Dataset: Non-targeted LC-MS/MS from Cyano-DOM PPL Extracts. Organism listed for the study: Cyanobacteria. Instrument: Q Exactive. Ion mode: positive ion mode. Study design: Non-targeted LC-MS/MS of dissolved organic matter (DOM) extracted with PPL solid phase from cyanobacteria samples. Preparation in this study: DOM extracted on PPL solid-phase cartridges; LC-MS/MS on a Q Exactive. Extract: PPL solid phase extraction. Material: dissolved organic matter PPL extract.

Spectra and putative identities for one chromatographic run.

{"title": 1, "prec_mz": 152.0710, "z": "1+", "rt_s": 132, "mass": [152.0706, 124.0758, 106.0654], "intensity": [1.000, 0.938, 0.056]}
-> Likely formula C8H9NO2 ([M+H]+, ion C8H10NO2+). Class: Pyridines and derivatives. Confidence 0.93.
Annotated peaks: 152.0706 C8H10NO2+ precursor | 124.0758 C7H10NO+ | 106.0654 C7H8N+

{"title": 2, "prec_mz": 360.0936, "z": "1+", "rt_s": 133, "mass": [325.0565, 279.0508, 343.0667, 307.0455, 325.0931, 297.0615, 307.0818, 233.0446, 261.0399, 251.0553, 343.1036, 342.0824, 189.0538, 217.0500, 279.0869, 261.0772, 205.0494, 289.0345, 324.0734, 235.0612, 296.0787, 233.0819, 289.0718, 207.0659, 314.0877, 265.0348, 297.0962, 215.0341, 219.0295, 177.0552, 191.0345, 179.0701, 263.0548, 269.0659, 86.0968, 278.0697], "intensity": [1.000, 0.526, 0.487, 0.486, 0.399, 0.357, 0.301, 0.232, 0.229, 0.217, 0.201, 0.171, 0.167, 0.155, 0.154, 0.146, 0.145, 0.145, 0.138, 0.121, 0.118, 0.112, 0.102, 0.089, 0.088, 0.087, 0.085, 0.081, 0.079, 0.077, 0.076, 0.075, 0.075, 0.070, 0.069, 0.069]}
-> The ion is C14H18NO10+. Confidence 1.00.
Annotated peaks: 343.0667 C14H15O10+ | 342.0824 C14H16NO9+ | 325.0565 C14H13O9+ | 314.0877 C13H16NO8+ | 307.0455 C14H11O8+ | 297.0615 C13H13O8+ | 289.0345 C14H9O7+ | 279.0508 C13H11O7+ | 269.0659 C12H13O7+ | 265.0348 C12H9O7+ | 263.0548 C13H11O6+ | 261.0399 C13H9O6+ | 251.0553 C12H11O6+ | 235.0612 C12H11O5+ | 233.0819 C13H13O4+ | 233.0446 C12H9O5+ | 219.0295 C11H7O5+ | 217.0500 C12H9O4+ | 215.0341 C12H7O4+ | 207.0659 C11H11O4+ | 205.0494 C11H9O4+ | 191.0345 C10H7O4+ | 189.0538 C11H9O3+ | 179.0701 C10H11O3+ | 177.0552 C10H9O3+

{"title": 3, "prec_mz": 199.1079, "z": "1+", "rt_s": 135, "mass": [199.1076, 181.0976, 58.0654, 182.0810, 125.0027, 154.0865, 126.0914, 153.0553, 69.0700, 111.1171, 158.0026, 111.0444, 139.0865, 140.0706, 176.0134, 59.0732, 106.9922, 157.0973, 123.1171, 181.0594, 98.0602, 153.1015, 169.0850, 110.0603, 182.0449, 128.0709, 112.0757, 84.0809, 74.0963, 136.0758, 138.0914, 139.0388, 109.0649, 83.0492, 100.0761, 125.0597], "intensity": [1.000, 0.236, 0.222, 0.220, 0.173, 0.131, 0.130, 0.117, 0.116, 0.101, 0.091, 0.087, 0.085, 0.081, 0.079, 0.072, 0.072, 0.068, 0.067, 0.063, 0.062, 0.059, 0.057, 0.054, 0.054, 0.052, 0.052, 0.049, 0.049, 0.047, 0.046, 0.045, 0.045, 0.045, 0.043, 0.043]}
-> Likely formula C9H14N2O3 ([M+H]+, ion C9H15N2O3+). Confidence 0.71.
Annotated peaks: 199.1076 C9H15N2O3+ precursor | 182.0810 C9H12NO3+ | 181.0976 C9H13N2O2+ | 157.0973 C7H13N2O2+ | 154.0865 C8H12NO2+ | 153.1015 C8H13N2O+ | 153.0553 C8H9O3+ | 140.0706 C7H10NO2+ | 139.0865 C7H11N2O+ | 139.0388 C7H7O3+ | 138.0914 C8H12NO+ | 136.0758 C8H10NO+ | 128.0709 C6H10NO2+ | 126.0914 C7H12NO+ | 125.0597 C7H9O2+ | 112.0757 C6H10NO+ | 111.1171 C8H15+ | 111.0444 C6H7O2+ | 110.0603 C6H8NO+ | 109.0649 C7H9O+ | 100.0761 C5H10NO+ | 98.0602 C5H8NO+ | 84.0809 C5H10N+ | 83.0492 C5H7O+ | 74.0963 C4H12N+ | 69.0700 C5H9+ | 58.0654 C3H8N+

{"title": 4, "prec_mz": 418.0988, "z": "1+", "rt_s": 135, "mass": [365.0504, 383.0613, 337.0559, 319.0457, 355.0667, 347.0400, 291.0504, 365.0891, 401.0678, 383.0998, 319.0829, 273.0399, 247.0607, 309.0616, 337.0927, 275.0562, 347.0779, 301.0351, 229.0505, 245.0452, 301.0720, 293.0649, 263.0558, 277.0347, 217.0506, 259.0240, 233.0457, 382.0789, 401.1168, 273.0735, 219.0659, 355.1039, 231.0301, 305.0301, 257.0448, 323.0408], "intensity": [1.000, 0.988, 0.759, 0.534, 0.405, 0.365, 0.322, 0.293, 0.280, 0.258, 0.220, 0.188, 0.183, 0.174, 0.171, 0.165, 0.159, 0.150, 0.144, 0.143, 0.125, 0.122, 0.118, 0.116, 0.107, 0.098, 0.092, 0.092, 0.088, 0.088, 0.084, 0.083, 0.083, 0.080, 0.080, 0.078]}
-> Likely formula C16H16O12 ([M+NH4]+, ion C16H20NO12+). Confidence 0.98.
Annotated peaks: 383.0613 C16H15O11+ | 365.0504 C16H13O10+ | 355.0667 C15H15O10+ | 347.0400 C16H11O9+ | 337.0559 C15H13O9+ | 323.0408 C14H11O9+ | 319.0457 C15H11O8+ | 309.0616 C14H13O8+ | 305.0301 C14H9O8+ | 301.0351 C15H9O7+ | 293.0649 C14H13O7+ | 291.0504 C14H11O7+ | 277.0347 C13H9O7+ | 275.0562 C14H11O6+ | 273.0399 C14H9O6+ | 263.0558 C13H11O6+ | 259.0240 C13H7O6+ | 257.0448 C14H9O5+ | 247.0607 C13H11O5+ | 245.0452 C13H9O5+ | 229.0505 C13H9O4+ | 219.0659 C12H11O4+ | 217.0506 C12H9O4+

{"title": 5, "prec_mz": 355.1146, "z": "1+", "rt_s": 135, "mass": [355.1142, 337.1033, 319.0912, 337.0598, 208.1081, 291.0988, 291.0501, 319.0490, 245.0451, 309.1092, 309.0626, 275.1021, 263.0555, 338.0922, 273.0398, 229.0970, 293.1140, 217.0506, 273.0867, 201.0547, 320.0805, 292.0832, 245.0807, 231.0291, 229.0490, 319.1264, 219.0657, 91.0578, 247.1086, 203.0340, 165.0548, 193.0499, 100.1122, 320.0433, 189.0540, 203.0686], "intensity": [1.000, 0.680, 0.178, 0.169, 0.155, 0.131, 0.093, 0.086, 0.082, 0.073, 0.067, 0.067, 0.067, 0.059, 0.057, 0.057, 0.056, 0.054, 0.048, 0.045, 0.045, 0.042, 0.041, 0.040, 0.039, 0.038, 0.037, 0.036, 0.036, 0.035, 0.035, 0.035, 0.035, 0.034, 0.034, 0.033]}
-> Likely formula C15H18N2O8 ([M+H]+, ion C15H19N2O8+). Confidence 0.71.
Annotated peaks: 355.1142 C15H19N2O8+ precursor | 337.1033 C15H17N2O7+ | 319.0912 C15H15N2O6+ | 309.1092 C14H17N2O6+ | 293.1140 C14H17N2O5+ | 291.0988 C14H15N2O5+ | 291.0501 C14H11O7+ | 275.1021 C14H15N2O4+ | 273.0867 C14H13N2O4+ | 273.0398 C14H9O6+ | 263.0555 C13H11O6+ | 247.1086 C13H15N2O3+ | 245.0807 C14H13O4+ | 245.0451 C13H9O5+ | 231.0291 C12H7O5+ | 229.0970 C13H13N2O2+ | 229.0490 C13H9O4+ | 219.0657 C12H11O4+ | 217.0506 C12H9O4+ | 203.0340 C11H7O4+ | 201.0547 C12H9O3+ | 193.0499 C10H9O4+ | 189.0540 C11H9O3+ | 165.0548 C9H9O3+ | 100.1122 C6H14N+

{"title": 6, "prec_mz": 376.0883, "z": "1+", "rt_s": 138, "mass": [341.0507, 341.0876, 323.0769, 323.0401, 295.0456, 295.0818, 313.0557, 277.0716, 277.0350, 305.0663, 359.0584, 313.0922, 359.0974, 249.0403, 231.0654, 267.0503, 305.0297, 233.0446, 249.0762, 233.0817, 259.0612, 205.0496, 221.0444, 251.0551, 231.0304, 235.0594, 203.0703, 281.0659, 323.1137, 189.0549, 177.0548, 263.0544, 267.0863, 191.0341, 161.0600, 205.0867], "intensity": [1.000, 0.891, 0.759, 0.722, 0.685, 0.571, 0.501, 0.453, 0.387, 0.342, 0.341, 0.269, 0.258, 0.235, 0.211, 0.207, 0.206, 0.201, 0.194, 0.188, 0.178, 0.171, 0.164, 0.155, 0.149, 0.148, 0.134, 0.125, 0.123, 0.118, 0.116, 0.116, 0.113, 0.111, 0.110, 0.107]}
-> Likely formula C14H14O11 ([M+NH4]+, ion C14H18NO11+). Confidence 0.99.
Annotated peaks: 341.0507 C14H13O10+ | 323.0401 C14H11O9+ | 313.0557 C13H13O9+ | 305.0297 C14H9O8+ | 295.0456 C13H11O8+ | 281.0659 C13H13O7+ | 277.0350 C13H9O7+ | 267.0863 C13H15O6+ | 267.0503 C12H11O7+ | 263.0544 C13H11O6+ | 251.0551 C12H11O6+ | 249.0762 C13H13O5+ | 249.0403 C12H9O6+ | 235.0594 C12H11O5+ | 233.0817 C13H13O4+ | 233.0446 C12H9O5+ | 231.0654 C13H11O4+ | 221.0444 C11H9O5+ | 205.0867 C12H13O3+ | 205.0496 C11H9O4+ | 203.0703 C12H11O3+ | 191.0341 C10H7O4+ | 189.0549 C11H9O3+ | 177.0548 C10H9O3+ | 161.0600 C10H9O2+

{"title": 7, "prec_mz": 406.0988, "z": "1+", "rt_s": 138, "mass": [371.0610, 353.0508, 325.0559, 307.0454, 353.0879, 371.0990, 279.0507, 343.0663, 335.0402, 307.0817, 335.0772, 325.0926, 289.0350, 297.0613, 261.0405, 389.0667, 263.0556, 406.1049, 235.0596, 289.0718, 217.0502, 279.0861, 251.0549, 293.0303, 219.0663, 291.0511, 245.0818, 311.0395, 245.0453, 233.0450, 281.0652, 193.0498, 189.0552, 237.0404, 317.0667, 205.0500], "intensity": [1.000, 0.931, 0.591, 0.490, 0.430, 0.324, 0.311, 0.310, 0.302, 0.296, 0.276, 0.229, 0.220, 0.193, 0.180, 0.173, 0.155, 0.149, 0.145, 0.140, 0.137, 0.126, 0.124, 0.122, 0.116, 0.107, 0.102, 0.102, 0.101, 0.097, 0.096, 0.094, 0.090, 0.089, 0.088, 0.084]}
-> Likely formula C15H16O12 ([M+NH4]+, ion C15H20NO12+). Class: Carboxylic acids and derivatives. Confidence 0.99.
Annotated peaks: 371.0610 C15H15O11+ | 353.0508 C15H13O10+ | 343.0663 C14H15O10+ | 335.0402 C15H11O9+ | 325.0559 C14H13O9+ | 311.0395 C13H11O9+ | 307.0454 C14H11O8+ | 297.0613 C13H13O8+ | 293.0303 C13H9O8+ | 291.0511 C14H11O7+ | 289.0350 C14H9O7+ | 281.0652 C13H13O7+ | 279.0861 C14H15O6+ | 279.0507 C13H11O7+ | 263.0556 C13H11O6+ | 261.0405 C13H9O6+ | 251.0549 C12H11O6+ | 245.0818 C14H13O4+ | 245.0453 C13H9O5+ | 237.0404 C11H9O6+ | 235.0596 C12H11O5+ | 233.0450 C12H9O5+ | 217.0502 C12H9O4+ | 205.0500 C11H9O4+ | 193.0498 C10H9O4+ | 189.0552 C11H9O3+

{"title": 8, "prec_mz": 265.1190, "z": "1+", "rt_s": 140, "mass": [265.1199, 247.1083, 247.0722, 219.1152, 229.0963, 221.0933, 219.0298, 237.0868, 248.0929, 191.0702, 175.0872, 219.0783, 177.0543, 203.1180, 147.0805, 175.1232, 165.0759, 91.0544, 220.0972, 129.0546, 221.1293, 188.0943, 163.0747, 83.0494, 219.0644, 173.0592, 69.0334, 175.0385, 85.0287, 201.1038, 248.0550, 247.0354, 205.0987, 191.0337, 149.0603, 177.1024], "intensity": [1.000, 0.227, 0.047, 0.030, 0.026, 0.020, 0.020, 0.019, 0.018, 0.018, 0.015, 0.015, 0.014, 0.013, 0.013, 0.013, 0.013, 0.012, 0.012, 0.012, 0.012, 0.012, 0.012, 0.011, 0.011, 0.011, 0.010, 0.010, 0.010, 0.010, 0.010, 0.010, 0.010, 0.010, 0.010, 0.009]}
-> The ion is C13H17N2O4+. Confidence 0.99.
Annotated peaks: 265.1199 C13H17N2O4+ precursor | 248.0929 C13H14NO4+ | 247.1083 C13H15N2O3+ | 237.0868 C11H13N2O4+ | 229.0963 C13H13N2O2+ | 221.1293 C12H17N2O2+ | 220.0972 C12H14NO3+ | 219.0644 C12H11O4+ | 203.1180 C12H15N2O+ | 191.0702 C11H11O3+ | 191.0337 C10H7O4+ | 177.1024 C10H13N2O+ | 177.0543 C10H9O3+ | 175.1232 C11H15N2+ | 175.0872 C10H11N2O+ | 175.0385 C10H7O3+ | 173.0592 C11H9O2+ | 163.0747 C10H11O2+ | 149.0603 C9H9O2+ | 147.0805 C10H11O+ | 129.0546 C6H9O3+ | 91.0544 C7H7+ | 85.0287 C4H5O2+ | 83.0494 C5H7O+ | 69.0334 C4H5O+

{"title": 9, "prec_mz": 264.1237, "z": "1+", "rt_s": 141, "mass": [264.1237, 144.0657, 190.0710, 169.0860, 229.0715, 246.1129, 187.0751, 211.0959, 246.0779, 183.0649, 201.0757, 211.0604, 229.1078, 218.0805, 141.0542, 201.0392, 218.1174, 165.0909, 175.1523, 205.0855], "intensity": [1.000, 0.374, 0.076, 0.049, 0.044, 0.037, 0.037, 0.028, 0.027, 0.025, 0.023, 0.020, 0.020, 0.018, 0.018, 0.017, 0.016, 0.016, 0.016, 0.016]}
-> Likely formula C14H17NO4 ([M+H]+, ion C14H18NO4+). Confidence 0.80.
Annotated peaks: 264.1237 C14H18NO4+ precursor | 246.1129 C14H16NO3+ | 218.1174 C13H16NO2+ | 218.0805 C12H12NO3+ | 211.0959 C11H15O4+ | 205.0855 C12H13O3+ | 187.0751 C12H11O2+ | 183.0649 C9H11O4+ | 169.0860 C9H13O3+ | 165.0909 C10H13O2+ | 144.0657 C6H10NO3+ | 141.0542 C7H9O3+

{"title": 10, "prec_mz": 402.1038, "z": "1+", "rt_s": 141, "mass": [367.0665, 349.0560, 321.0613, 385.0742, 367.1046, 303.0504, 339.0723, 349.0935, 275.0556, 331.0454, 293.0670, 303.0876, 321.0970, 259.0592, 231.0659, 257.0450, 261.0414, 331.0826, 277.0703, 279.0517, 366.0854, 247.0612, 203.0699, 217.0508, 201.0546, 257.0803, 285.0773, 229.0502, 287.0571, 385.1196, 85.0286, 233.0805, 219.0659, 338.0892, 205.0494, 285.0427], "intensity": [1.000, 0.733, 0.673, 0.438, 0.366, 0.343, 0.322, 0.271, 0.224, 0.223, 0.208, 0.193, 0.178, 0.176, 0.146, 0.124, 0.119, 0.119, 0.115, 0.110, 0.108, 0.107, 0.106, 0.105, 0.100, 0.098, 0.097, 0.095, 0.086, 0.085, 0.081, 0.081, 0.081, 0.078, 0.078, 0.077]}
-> The ion is C16H20NO11+. Confidence 1.00.
Annotated peaks: 367.0665 C16H15O10+ | 349.0560 C16H13O9+ | 339.0723 C15H15O9+ | 331.0454 C16H11O8+ | 321.0613 C15H13O8+ | 303.0504 C15H11O7+ | 293.0670 C14H13O7+ | 277.0703 C14H13O6+ | 275.0556 C14H11O6+ | 259.0592 C14H11O5+ | 257.0803 C15H13O4+ | 257.0450 C14H9O5+ | 247.0612 C13H11O5+ | 233.0805 C13H13O4+ | 231.0659 C13H11O4+ | 229.0502 C13H9O4+ | 219.0659 C12H11O4+ | 205.0494 C11H9O4+ | 203.0699 C12H11O3+ | 201.0546 C12H9O3+ | 85.0286 C4H5O2+

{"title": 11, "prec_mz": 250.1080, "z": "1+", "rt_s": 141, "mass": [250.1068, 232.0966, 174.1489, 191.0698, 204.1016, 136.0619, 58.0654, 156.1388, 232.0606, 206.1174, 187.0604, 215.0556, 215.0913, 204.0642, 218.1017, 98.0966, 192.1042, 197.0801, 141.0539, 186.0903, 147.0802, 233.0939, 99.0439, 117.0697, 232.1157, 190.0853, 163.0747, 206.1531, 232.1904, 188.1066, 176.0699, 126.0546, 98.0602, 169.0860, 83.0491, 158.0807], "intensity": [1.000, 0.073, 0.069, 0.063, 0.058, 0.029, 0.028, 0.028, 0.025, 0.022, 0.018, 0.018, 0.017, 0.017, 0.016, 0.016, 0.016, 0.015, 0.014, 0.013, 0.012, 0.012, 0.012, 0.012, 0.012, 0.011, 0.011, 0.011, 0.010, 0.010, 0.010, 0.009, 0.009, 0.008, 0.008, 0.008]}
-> The ion is C13H16NO4+. Confidence 0.91.
Annotated peaks: 250.1068 C13H16NO4+ precursor | 232.0966 C13H14NO3+ | 206.1174 C12H16NO2+ | 204.1016 C12H14NO2+ | 197.0801 C10H13O4+ | 191.0698 C11H11O3+ | 188.1066 C12H14NO+ | 176.0699 C10H10NO2+ | 169.0860 C9H13O3+ | 163.0747 C10H11O2+ | 158.0807 C7H12NO3+ | 147.0802 C10H11O+ | 141.0539 C7H9O3+ | 126.0546 C6H8NO2+ | 117.0697 C9H9+ | 99.0439 C5H7O2+ | 98.0966 C6H12N+ | 98.0602 C5H8NO+ | 83.0491 C5H7O+ | 58.0654 C3H8N+

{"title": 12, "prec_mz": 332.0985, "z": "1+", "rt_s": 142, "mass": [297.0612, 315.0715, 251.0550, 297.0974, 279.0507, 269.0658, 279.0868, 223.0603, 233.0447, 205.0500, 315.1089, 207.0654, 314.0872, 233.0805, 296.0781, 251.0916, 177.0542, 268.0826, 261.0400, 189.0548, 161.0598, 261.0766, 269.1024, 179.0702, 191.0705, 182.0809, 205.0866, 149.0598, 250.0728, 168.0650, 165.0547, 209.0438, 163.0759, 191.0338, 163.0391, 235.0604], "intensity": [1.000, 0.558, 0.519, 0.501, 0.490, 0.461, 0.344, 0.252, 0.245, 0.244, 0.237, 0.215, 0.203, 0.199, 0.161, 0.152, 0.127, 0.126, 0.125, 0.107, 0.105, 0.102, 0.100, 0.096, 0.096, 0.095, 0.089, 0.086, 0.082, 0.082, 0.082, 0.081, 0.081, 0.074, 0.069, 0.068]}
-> The ion is C13H18NO9+. Confidence 0.91.
Annotated peaks: 315.0715 C13H15O9+ | 314.0872 C13H16NO8+ | 297.0612 C13H13O8+ | 279.0507 C13H11O7+ | 269.0658 C12H13O7+ | 268.0826 C12H14NO6+ | 261.0400 C13H9O6+ | 251.0550 C12H11O6+ | 235.0604 C12H11O5+ | 233.0447 C12H9O5+ | 223.0603 C11H11O5+ | 209.0438 C10H9O5+ | 207.0654 C11H11O4+ | 205.0866 C12H13O3+ | 205.0500 C11H9O4+ | 191.0705 C11H11O3+ | 191.0338 C10H7O4+ | 189.0548 C11H9O3+ | 182.0809 C9H12NO3+ | 179.0702 C10H11O3+ | 177.0542 C10H9O3+ | 168.0650 C8H10NO3+ | 165.0547 C9H9O3+ | 163.0759 C10H11O2+ | 163.0391 C9H7O3+ | 161.0598 C10H9O2+ | 149.0598 C9H9O2+

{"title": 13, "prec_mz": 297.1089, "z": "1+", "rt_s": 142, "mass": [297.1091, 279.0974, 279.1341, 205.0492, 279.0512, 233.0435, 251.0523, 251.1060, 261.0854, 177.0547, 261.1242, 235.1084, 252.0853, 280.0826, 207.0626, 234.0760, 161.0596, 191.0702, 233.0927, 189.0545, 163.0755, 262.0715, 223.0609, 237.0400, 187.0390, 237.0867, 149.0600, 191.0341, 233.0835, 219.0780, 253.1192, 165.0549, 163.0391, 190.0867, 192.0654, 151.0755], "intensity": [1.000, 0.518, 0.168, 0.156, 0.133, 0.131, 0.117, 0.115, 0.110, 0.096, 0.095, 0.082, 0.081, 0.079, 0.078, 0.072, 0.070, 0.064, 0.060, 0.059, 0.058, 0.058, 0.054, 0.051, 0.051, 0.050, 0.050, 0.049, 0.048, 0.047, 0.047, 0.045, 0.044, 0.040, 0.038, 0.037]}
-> The ion is C13H17N2O6+. Confidence 0.98.
Annotated peaks: 297.1091 C13H17N2O6+ precursor | 280.0826 C13H14NO6+ | 279.0974 C13H15N2O5+ | 262.0715 C13H12NO5+ | 253.1192 C12H17N2O4+ | 237.0867 C11H13N2O4+ | 237.0400 C11H9O6+ | 235.1084 C12H15N2O3+ | 234.0760 C12H12NO4+ | 233.0927 C12H13N2O3+ | 223.0609 C11H11O5+ | 205.0492 C11H9O4+ | 192.0654 C10H10NO3+ | 191.0702 C11H11O3+ | 191.0341 C10H7O4+ | 190.0867 C11H12NO2+ | 189.0545 C11H9O3+ | 187.0390 C11H7O3+ | 177.0547 C10H9O3+ | 165.0549 C9H9O3+ | 163.0755 C10H11O2+ | 163.0391 C9H7O3+ | 161.0596 C10H9O2+ | 151.0755 C9H11O2+ | 149.0600 C9H9O2+

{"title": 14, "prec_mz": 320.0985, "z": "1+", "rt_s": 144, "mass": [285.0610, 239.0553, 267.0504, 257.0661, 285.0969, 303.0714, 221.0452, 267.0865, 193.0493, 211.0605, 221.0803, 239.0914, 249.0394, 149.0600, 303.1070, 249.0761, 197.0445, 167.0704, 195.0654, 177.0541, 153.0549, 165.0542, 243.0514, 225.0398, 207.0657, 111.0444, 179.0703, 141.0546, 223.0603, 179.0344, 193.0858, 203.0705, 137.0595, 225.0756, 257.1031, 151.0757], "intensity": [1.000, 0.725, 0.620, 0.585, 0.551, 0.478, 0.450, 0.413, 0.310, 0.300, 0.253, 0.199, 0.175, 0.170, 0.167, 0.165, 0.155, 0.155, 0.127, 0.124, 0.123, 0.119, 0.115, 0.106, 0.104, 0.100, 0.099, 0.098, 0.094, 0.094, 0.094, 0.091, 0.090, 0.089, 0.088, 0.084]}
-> Likely formula C12H14O9 ([M+NH4]+, ion C12H18NO9+). Confidence 0.97.
Annotated peaks: 303.0714 C12H15O9+ | 285.0610 C12H13O8+ | 267.0504 C12H11O7+ | 257.0661 C11H13O7+ | 249.0394 C12H9O6+ | 239.0553 C11H11O6+ | 225.0756 C11H13O5+ | 225.0398 C10H9O6+ | 223.0603 C11H11O5+ | 221.0452 C11H9O5+ | 211.0605 C10H11O5+ | 207.0657 C11H11O4+ | 197.0445 C9H9O5+ | 195.0654 C10H11O4+ | 193.0858 C11H13O3+ | 193.0493 C10H9O4+ | 179.0703 C10H11O3+ | 179.0344 C9H7O4+ | 177.0541 C10H9O3+ | 167.0704 C9H11O3+ | 165.0542 C9H9O3+ | 153.0549 C8H9O3+ | 151.0757 C9H11O2+ | 149.0600 C9H9O2+ | 141.0546 C7H9O3+ | 137.0595 C8H9O2+ | 111.0444 C6H7O2+

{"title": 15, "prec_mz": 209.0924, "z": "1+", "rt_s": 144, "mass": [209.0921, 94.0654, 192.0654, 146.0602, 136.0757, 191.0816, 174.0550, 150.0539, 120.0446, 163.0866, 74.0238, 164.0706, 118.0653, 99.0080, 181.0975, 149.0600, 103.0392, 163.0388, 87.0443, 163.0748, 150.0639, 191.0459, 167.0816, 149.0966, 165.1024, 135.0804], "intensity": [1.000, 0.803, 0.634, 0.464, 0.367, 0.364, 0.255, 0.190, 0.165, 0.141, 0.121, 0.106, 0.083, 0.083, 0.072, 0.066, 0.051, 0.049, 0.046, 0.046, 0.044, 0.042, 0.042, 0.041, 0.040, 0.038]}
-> C10H12N2O3, [M+H]+: Kynurenine or an isomer (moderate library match). O=C(CC(N)C(=O)O)c1ccccc1N. (Organooxygen compounds).
Annotated peaks: 209.0921 C10H13N2O3+ precursor | 192.0654 C10H10NO3+ | 174.0550 C10H8NO2+ | 164.0706 C9H10NO2+ | 163.0866 C9H11N2O+ | 146.0602 C9H8NO+ | 136.0757 C8H10NO+ | 120.0446 C7H6NO+ | 118.0653 C8H8N+ | 99.0080 C4H3O3+ | 94.0654 C6H8N+ | 74.0238 C2H4NO2+

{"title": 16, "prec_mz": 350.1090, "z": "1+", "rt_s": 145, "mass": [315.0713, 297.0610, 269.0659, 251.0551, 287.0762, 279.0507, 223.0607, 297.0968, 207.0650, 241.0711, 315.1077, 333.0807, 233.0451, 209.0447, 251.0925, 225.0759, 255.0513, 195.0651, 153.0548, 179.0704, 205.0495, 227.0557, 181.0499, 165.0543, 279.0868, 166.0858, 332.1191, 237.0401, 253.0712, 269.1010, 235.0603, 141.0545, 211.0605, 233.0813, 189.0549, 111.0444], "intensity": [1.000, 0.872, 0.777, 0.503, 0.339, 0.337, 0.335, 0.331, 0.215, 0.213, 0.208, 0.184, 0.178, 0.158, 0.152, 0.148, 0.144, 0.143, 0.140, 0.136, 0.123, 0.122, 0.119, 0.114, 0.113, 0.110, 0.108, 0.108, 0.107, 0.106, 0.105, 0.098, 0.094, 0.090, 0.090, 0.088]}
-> The ion is C13H20NO10+. Confidence 0.99.
Annotated peaks: 333.0807 C13H17O10+ | 315.0713 C13H15O9+ | 297.0610 C13H13O8+ | 287.0762 C12H15O8+ | 279.0507 C13H11O7+ | 269.0659 C12H13O7+ | 253.0712 C12H13O6+ | 251.0551 C12H11O6+ | 241.0711 C11H13O6+ | 237.0401 C11H9O6+ | 235.0603 C12H11O5+ | 233.0451 C12H9O5+ | 227.0557 C10H11O6+ | 225.0759 C11H13O5+ | 223.0607 C11H11O5+ | 211.0605 C10H11O5+ | 209.0447 C10H9O5+ | 207.0650 C11H11O4+ | 205.0495 C11H9O4+ | 195.0651 C10H11O4+ | 189.0549 C11H9O3+ | 181.0499 C9H9O4+ | 179.0704 C10H11O3+ | 166.0858 C9H12NO2+ | 165.0543 C9H9O3+ | 153.0548 C8H9O3+ | 141.0545 C7H9O3+ | 111.0444 C6H7O2+

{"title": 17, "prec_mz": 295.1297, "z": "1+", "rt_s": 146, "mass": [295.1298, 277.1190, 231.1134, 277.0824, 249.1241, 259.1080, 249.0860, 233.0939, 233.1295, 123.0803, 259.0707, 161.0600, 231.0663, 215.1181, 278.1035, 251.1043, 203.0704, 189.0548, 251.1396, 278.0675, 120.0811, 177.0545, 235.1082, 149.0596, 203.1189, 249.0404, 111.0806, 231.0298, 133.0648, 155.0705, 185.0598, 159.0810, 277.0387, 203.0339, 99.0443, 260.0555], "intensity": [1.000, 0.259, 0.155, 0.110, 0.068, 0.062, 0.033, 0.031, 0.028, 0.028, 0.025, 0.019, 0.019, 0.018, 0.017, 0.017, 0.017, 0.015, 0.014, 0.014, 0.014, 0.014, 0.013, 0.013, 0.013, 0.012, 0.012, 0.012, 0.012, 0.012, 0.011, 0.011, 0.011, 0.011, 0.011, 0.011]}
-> The ion is C14H19N2O5+. Confidence 1.00.
Annotated peaks: 295.1298 C14H19N2O5+ precursor | 278.1035 C14H16NO5+ | 277.1190 C14H17N2O4+ | 259.1080 C14H15N2O3+ | 251.1396 C13H19N2O3+ | 249.1241 C13H17N2O3+ | 249.0860 C12H13N2O4+ | 235.1082 C12H15N2O3+ | 233.1295 C13H17N2O2+ | 231.1134 C13H15N2O2+ | 231.0663 C13H11O4+ | 215.1181 C13H15N2O+ | 203.1189 C12H15N2O+ | 203.0704 C12H11O3+ | 203.0339 C11H7O4+ | 189.0548 C11H9O3+ | 185.0598 C12H9O2+ | 177.0545 C10H9O3+ | 161.0600 C10H9O2+ | 159.0810 C11H11O+ | 155.0705 C8H11O3+ | 149.0596 C9H9O2+ | 133.0648 C9H9O+ | 123.0803 C8H11O+ | 120.0811 C8H10N+ | 111.0806 C7H11O+ | 99.0443 C5H7O2+

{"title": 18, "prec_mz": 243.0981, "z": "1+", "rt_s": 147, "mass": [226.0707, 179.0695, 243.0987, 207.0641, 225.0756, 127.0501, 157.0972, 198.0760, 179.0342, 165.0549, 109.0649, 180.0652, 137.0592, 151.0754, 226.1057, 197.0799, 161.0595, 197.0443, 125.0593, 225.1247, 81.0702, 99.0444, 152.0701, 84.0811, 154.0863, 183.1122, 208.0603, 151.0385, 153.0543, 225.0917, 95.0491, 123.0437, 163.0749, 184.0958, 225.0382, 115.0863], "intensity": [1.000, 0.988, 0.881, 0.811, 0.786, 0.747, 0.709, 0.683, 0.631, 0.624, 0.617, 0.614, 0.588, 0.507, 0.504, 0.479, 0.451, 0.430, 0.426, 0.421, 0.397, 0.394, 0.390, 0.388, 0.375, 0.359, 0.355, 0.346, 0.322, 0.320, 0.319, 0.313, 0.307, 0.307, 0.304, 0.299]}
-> Likely formula C10H14N2O5 ([M+H]+, ion C10H15N2O5+). Confidence 1.00.
Structure candidates for C10H14N2O5 [M+H]+, most likely first: Thymidine, Cc1cn(C2CC(O)C(CO)O2)c(=O)[nH]c1=O: 30% | none of these: 70%
Annotated peaks: 243.0987 C10H15N2O5+ precursor | 226.0707 C10H12NO5+ | 208.0603 C10H10NO4+ | 198.0760 C9H12NO4+ | 197.0443 C9H9O5+ | 180.0652 C9H10NO3+ | 179.0342 C9H7O4+ | 165.0549 C9H9O3+ | 157.0972 C7H13N2O2+ | 154.0863 C8H12NO2+ | 153.0543 C8H9O3+ | 152.0701 C8H10NO2+ | 151.0754 C9H11O2+ | 151.0385 C8H7O3+ | 137.0592 C8H9O2+ | 127.0501 C5H7N2O2+ | 125.0593 C7H9O2+ | 123.0437 C7H7O2+ | 115.0863 C5H11N2O+ | 109.0649 C7H9O+ | 99.0444 C5H7O2+ | 95.0491 C6H7O+ | 84.0811 C5H10N+ | 81.0702 C6H9+
